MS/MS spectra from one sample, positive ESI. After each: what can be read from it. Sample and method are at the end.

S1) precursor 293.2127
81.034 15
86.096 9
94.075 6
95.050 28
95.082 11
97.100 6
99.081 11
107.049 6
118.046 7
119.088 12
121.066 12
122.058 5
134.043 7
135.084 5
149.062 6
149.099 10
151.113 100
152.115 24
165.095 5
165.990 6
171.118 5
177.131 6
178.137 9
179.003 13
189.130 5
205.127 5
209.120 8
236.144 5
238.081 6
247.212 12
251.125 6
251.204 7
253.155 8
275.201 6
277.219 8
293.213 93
Composition C18H29O3+; not identified further. Eluted at 4.9 min.
Chance of each structure for C18H28O3 [M+H]+: Mueggelone, CCC=CCC1OC1C=CC1CCCCCCCC(=O)O1 (0.14); 12,13(S)-EOTrE, CCC=CCC1OC1=CC=CCCCCCCCC(=O)O (0.10); not listed (0.76)

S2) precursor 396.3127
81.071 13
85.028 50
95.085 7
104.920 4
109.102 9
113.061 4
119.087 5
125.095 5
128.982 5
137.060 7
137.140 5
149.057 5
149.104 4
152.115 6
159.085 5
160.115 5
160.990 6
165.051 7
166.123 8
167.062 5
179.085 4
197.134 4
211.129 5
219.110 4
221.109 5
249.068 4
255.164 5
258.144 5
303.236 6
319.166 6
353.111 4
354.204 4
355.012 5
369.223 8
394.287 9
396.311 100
Composition C23H42NO4+; not identified further. Eluted at 4.6 min.

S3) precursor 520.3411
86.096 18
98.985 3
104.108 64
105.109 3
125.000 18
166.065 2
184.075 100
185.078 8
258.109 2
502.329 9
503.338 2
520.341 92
Level 3: LPC 18:2 | C26H50NO7P | [M+H]+. Eluted at 5.0 min.

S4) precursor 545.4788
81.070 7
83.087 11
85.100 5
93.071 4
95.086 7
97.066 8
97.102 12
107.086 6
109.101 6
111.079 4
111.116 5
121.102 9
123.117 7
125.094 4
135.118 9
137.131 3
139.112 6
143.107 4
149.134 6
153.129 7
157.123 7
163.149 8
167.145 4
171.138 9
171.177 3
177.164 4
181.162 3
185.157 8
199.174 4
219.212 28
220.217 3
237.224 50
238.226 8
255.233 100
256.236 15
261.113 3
Composition C32H65O6+; not identified further. Class: Fatty Acyls. Eluted at 5.1 min.

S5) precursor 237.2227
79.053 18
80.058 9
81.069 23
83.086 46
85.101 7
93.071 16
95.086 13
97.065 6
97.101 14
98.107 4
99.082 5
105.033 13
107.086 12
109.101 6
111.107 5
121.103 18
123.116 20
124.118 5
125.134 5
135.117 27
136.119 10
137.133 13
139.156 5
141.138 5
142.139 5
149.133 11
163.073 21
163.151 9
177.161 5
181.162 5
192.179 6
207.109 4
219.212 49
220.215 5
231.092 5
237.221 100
Composition C16H29O+; not identified further. Eluted at 5.1 min.
Chance of each structure for C16H28O [M+H]+: Ambroxide, CC1(C)CCCC2(C)C1CCC1(C)OCCC12 (0.19); Isobornyl cyclohexanol, CC1C2CC(CC2C2CCCC(O)C2)C1(C)C (0.05); not listed (0.76)

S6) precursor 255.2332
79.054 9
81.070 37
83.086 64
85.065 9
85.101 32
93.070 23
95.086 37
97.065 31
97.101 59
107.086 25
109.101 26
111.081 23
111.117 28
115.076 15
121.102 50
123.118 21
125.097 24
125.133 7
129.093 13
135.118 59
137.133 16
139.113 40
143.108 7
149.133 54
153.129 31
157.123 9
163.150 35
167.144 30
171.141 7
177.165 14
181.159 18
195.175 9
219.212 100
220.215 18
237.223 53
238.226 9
Composition C16H31O2+; not identified further. Class: Fatty Acyls. Eluted at 5.1 min.

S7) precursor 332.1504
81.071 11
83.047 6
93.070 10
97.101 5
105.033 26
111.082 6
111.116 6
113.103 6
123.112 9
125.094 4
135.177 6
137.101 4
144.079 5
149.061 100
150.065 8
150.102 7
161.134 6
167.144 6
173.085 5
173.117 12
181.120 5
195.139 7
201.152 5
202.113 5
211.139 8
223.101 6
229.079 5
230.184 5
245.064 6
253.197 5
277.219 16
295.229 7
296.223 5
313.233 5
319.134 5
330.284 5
Composition C18H22NO5+; not identified further. Eluted at 4.5 min.

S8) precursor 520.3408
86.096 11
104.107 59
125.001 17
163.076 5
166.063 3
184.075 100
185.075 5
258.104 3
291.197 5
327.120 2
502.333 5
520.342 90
[M+H]+ of LPC 18:2, C26H50NO7P (rule-based lipid annotation). Eluted at 5.0 min.

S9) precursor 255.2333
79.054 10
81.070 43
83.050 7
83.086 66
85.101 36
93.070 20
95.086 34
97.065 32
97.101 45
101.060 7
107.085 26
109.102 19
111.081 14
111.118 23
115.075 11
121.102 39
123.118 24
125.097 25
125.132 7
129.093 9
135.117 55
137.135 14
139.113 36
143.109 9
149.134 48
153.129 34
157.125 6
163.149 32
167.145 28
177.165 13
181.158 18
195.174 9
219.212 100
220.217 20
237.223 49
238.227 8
Composition C16H31O2+; not identified further. Eluted at 5.1 min.

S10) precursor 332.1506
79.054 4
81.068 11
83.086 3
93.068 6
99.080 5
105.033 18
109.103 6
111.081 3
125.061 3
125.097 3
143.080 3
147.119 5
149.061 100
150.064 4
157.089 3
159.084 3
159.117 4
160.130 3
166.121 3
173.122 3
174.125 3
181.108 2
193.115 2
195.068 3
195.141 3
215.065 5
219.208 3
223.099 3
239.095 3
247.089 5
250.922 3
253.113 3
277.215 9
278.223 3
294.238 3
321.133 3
Composition C18H22NO5+; not identified further. Eluted at 4.6 min.

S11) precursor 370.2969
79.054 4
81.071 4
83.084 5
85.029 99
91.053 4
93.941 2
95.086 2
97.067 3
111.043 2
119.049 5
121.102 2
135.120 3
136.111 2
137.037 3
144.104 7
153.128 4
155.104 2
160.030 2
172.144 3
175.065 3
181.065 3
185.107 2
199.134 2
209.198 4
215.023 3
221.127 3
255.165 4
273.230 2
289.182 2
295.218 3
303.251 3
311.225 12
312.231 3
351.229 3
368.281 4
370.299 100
acylcarnitine; CAR 14:1; C21H39NO4; [M+H]+. Eluted at 4.4 min.

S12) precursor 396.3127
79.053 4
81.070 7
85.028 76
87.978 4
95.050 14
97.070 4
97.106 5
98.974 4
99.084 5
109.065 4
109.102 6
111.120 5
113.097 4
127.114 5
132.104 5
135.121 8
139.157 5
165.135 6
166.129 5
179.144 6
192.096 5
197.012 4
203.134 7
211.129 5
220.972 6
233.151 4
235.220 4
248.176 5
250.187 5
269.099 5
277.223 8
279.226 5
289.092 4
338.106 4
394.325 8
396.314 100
Composition C23H42NO4+; not identified further. Eluted at 4.6 min.

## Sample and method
Species: Homo sapiens
MS platform: maXis
Preparation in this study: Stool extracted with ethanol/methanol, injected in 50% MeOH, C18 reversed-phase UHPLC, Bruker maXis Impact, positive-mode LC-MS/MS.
Recent antibiotic use: <1 month
Material: stool
Extract: ethanol extraction
Study: CMI - UVA Fecal Metabolomics 10.11.2018
MassIVE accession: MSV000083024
